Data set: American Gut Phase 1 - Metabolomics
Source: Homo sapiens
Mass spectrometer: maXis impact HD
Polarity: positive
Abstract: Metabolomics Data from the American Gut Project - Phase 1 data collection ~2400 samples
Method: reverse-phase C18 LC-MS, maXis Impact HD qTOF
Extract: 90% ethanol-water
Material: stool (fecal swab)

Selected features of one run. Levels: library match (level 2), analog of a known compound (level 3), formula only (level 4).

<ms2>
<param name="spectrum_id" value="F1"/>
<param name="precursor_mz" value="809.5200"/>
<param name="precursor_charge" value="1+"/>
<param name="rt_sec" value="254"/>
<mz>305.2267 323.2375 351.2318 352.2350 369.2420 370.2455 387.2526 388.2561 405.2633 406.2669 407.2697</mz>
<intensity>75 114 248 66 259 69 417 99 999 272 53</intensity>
<label>"" "" "C24H31O2+" "" "C24H33O3+" "" "C24H35O4+" "" "C24H37O5+" "" ""</label>
</ms2>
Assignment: Ion formula C48H73O10+; adduct and structure open. Class: Steroids and steroid derivatives. Confidence 1.00.

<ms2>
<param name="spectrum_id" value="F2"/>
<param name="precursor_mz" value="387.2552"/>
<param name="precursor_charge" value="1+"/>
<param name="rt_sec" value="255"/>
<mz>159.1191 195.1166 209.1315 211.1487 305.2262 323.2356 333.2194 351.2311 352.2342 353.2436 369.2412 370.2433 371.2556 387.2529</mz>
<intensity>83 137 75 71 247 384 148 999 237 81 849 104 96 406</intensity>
<label>"" "C15H15+ loss of C9H20O4" "C16H17+ loss of C8H18O4" "" "C23H29+ loss of CH6O4" "C23H31O+ loss of CH2O2 + H2O" "C24H29O+ loss of 3 H2O" "C24H31O2+ loss of 2 H2O" "" "" "C24H33O3+ loss of H2O" "" "" "C24H35O4+ precursor"</label>
</ms2>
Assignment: Ion formula C24H35O4+; adduct and structure open. Class: Steroids and steroid derivatives. Confidence 1.00.
Possible structures (probability): 0.15 3a-7,12-diketo-cholanic-acid, CC(CCC(=O)O)C1CCC2C3C(=O)CC4CC(O)CCC4(C)C3CC(=O)C12C as [M+H-H2O]+; 0.10 3alpha-Hydroxy-12-oxo-5beta-chola-7,9(11)-dien-24-oic Acid, CC(CCC(=O)O)C1CCC2C3=CCC4CC(O)CCC4(C)C3=CC(=O)C21C as [M+H]+; 0.75 something else

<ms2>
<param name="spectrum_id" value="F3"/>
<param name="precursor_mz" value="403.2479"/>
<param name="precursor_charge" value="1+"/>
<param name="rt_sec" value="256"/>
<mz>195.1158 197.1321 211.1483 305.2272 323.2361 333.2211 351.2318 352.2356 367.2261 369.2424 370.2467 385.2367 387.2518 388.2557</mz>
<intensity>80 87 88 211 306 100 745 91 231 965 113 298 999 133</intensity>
<label>"C15H15+" "C15H17+" "" "" "C23H31O+ loss of CH4O4" "" "" "" "C24H31O3+ loss of 2 H2O" "" "" "" "" ""</label>
</ms2>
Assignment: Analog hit: a known compound | CCOC(=O)CCC(C)C1CCC2C3C(O)CC4CC(=O)CCC4(C)C3CC(=O)C12C | [M+H]+ | delta -30.0470 | -C2H6. Likely C24H34O5, observed as [M+H]+. The formula is firmer than the structure.

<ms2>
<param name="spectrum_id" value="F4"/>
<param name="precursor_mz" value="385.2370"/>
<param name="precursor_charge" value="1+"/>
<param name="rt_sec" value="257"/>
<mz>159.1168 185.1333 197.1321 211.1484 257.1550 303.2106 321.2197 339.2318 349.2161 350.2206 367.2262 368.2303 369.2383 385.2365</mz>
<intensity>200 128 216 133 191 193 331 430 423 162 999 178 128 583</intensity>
<label>"C12H15+" "" "C15H17+ loss of C9H16O4" "" "" "C23H27+ loss of CH6O4" "C23H29O+ loss of CH2O2 + H2O" "C23H31O2+ loss of CH2O2" "C24H29O2+ loss of 2 H2O" "" "C24H31O3+ loss of H2O" "" "" "C24H33O4+ precursor"</label>
</ms2>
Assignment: Ion formula C24H33O4+; adduct and structure open. Class: Steroids and steroid derivatives. Confidence 1.00. Co-elutes with F3, which gives this ion as a fragment: possibly formed in the source.

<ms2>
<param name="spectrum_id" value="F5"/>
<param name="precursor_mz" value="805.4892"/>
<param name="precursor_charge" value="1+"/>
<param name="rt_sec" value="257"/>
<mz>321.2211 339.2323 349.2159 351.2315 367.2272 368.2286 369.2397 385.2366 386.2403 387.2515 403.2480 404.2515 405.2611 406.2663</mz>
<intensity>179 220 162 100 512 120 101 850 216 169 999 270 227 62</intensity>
<label>"C23H29O+" "" "C24H29O2+" "C24H31O2+" "" "" "C24H33O3+" "C24H33O4+" "" "C24H35O4+" "C24H35O5+" "" "C24H37O5+" ""</label>
</ms2>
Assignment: Ion formula C48H69O10+; adduct and structure open. Confidence 0.90.

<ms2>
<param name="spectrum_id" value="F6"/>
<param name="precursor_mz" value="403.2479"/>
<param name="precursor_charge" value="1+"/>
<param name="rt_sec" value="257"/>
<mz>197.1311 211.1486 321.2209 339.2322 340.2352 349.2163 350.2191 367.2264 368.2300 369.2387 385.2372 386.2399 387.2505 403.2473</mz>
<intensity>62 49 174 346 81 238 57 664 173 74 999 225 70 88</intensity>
<label>"C15H17+" "" "C23H29O+ loss of CH6O4" "" "" "C24H29O2+ loss of 3 H2O" "" "C24H31O3+ loss of 2 H2O" "" "" "C24H33O4+ loss of H2O" "" "" "C24H35O5+ precursor"</label>
</ms2>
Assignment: C24H34O5, seen as [M+H]+. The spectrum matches Dehydrocholic acid, CC(CCC(=O)O)C1CCC2C3C(=O)CC4CC(=O)CCC4(C)C3CC(=O)C12C (MSI level 2). Belongs to Lipids and lipid-like molecules / Steroids and steroid derivatives.

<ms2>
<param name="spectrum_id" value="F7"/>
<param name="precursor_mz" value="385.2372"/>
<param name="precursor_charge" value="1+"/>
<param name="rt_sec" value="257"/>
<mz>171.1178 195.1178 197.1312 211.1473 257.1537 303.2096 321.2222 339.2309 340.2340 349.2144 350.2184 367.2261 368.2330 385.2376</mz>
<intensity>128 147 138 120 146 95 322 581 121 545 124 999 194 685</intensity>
<label>"" "" "C15H17+ loss of C9H16O4" "C16H19+ loss of C8H14O4" "C17H21O2+ loss of C7H12O2" "C23H27+ loss of CH6O4" "" "C23H31O2+ loss of CH2O2" "" "C24H29O2+ loss of 2 H2O" "" "C24H31O3+ loss of H2O" "C24H32O3+•" "C24H33O4+ precursor"</label>
</ms2>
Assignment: Ion formula C24H33O4+; adduct and structure open. Class: Steroids and steroid derivatives. Confidence 1.00.

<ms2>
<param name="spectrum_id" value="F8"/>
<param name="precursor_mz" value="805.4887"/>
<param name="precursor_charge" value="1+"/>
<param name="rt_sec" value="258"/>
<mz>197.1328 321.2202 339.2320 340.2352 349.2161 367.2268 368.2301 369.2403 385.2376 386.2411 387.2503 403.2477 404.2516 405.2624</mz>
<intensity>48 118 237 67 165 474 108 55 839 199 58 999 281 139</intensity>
<label>"" "C23H29O+" "C23H31O2+" "" "C24H29O2+" "C24H31O3+" "" "C24H33O3+" "" "" "C24H35O4+" "C24H35O5+" "" "C24H37O5+"</label>
</ms2>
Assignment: Ion formula C48H69O10+; adduct and structure open. Confidence 0.90.

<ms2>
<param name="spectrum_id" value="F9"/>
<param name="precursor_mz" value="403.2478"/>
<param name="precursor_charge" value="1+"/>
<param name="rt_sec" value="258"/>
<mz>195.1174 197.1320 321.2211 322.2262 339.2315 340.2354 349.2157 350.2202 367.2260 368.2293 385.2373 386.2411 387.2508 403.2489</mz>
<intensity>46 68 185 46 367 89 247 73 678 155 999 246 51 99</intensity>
<label>"" "C15H17+" "C23H29O+ loss of CH6O4" "" "C23H31O2+ loss of CH2O2 + H2O" "" "C24H29O2+ loss of 3 H2O" "" "C24H31O3+ loss of 2 H2O" "" "C24H33O4+ loss of H2O" "" "" "C24H35O5+ precursor"</label>
</ms2>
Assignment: C24H34O5, seen as [M+H]+. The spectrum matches Dehydrocholic acid, CC(CCC(=O)O)C1CCC2C3C(=O)CC4CC(=O)CCC4(C)C3CC(=O)C12C (MSI level 2). Class: Steroids and steroid derivatives.

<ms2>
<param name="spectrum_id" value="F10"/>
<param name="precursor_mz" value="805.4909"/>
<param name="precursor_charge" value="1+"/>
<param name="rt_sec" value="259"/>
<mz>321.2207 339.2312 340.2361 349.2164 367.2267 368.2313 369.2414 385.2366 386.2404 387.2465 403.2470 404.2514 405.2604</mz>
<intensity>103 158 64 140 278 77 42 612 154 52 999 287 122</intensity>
<label>"C23H29O+" "C23H31O2+" "" "" "C24H31O3+" "" "C24H33O3+" "C24H33O4+" "" "" "C24H35O5+" "" "C24H37O5+"</label>
</ms2>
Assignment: Ion formula C48H69O10+; adduct and structure open. Confidence 0.90.

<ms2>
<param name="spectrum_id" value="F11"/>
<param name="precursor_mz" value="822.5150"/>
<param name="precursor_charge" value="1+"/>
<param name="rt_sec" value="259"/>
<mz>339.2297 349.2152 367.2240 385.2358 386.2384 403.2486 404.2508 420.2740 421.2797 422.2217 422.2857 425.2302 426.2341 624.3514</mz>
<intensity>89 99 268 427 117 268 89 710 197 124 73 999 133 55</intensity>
<label>"C23H31O2+" "C24H29O2+" "C24H31O3+" "C24H33O4+" "" "C27H33NO2+•" "" "C24H38NO5+" "" "C30H30O2+•" "" "C26H33O5+" "" "C36H50NO8+ loss of C12H22O2"</label>
</ms2>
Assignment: Ion formula C48H72NO10+; adduct and structure open. Class: Steroids and steroid derivatives. This ion alone may not settle the call. Confidence 0.94.

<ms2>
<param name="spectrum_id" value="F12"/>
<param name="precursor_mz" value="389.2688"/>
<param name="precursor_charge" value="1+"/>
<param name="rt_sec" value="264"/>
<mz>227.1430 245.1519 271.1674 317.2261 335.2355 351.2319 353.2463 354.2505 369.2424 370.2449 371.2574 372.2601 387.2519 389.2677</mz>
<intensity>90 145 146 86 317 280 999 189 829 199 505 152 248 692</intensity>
<label>"C16H19O+ loss of C8H18O3" "C16H21O2+ loss of C8H16O2" "C18H23O2+ loss of C6H14O2" "C24H29+ loss of H8O4" "C24H31O+ loss of 3 H2O" "" "C24H33O2+ loss of 2 H2O" "" "" "" "C24H35O3+ loss of H2O" "" "" "C24H37O4+ precursor"</label>
</ms2>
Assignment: Ion formula C24H37O4+; adduct and structure open. Class: Steroids and steroid derivatives. Confidence 1.00.
